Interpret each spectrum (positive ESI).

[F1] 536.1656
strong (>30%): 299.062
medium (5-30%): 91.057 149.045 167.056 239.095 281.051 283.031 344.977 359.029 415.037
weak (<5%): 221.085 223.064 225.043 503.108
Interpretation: Not annotated. RT = 741 s

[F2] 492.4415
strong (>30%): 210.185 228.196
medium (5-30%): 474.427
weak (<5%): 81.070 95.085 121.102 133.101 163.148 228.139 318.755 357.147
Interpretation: [M+H]+ of Cer 31:3;O2, C31H57NO3. RT = 742 s.
Annotated peaks: 228.196 C13H26NO2+; 210.185 C13H24NO+; 81.070 C6H9+

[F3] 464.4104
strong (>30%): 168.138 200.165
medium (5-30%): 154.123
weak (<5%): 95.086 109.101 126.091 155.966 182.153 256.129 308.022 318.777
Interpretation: Ion formula C29H54NO3+; adduct and structure open. Likely class: Carboxylic acids and derivatives. RT = 742 s.
Annotated peaks: 200.165 C11H22NO2+; 182.153 C11H20NO+; 168.138 C10H18NO+; 154.123 C9H16NO+

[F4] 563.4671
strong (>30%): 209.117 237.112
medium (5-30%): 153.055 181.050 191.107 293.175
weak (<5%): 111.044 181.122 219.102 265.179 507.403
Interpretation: C35H63O5+; most likely C35H62O5 as [M+H]+. No structure assigned. RT = 743 s.
Annotated peaks: 293.175 C17H25O4+; 237.112 C13H17O4+; 209.117 C12H17O3+; 191.107 C12H15O2+; 181.050 C9H9O4+; 153.055 C8H9O3+

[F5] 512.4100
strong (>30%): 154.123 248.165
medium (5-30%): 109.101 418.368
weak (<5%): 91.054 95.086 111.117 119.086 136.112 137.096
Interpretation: Ion formula C33H54NO3+; adduct and structure open. RT = 744 s.
Annotated peaks: 418.368 C27H48NO2+; 248.165 C15H22NO2+; 154.123 C9H16NO+; 137.096 C9H13O+; 109.101 C8H13+

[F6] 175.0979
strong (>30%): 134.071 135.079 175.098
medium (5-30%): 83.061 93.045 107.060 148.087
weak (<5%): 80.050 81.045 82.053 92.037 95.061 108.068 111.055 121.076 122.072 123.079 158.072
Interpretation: Ion formula C9H11N4+; adduct and structure open. RT = 746 s.
Annotated peaks: 175.098 C9H11N4+ precursor; 158.072 C9H8N3+; 148.087 C8H10N3+; 135.079 C7H9N3+•; 134.071 C7H8N3+; 122.072 C6H8N3+; 107.060 C6H7N2+; 95.061 C5H7N2+; 93.045 C5H5N2+; 83.061 C4H7N2+; 80.050 C5H6N+

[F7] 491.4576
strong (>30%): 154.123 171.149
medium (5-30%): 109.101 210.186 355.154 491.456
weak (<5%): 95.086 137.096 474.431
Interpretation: Ion formula C31H59N2O2+; adduct and structure open. RT = 749 s.
Annotated peaks: 491.456 C31H59N2O2+ precursor; 210.186 C13H24NO+; 171.149 C9H19N2O+; 154.123 C9H16NO+; 109.101 C8H13+

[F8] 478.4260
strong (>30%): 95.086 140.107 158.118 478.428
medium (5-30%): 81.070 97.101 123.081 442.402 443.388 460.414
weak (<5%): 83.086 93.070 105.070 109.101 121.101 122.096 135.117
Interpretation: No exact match. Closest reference: FA 22:1 amide of gamma-aminobutyric acid ([M+H]+ 424.3785), shifted by +54.0470 (+C4H6). Ion C30H56NO3+, neutral C30H55NO3. The formula is firmer than the structure. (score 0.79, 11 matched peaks). RT = 750 s.
Annotated peaks: 478.428 C30H56NO3+ precursor; 158.118 C8H16NO2+; 140.107 C8H14NO+; 135.117 C10H15+; 121.101 C9H13+; 109.101 C8H13+; 105.070 C8H9+; 97.101 C7H13+; 95.086 C7H11+; 93.070 C7H9+; 83.086 C6H11+; 81.070 C6H9+

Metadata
Source given for the study: environmental samples
MS platform: Q Exactive
Study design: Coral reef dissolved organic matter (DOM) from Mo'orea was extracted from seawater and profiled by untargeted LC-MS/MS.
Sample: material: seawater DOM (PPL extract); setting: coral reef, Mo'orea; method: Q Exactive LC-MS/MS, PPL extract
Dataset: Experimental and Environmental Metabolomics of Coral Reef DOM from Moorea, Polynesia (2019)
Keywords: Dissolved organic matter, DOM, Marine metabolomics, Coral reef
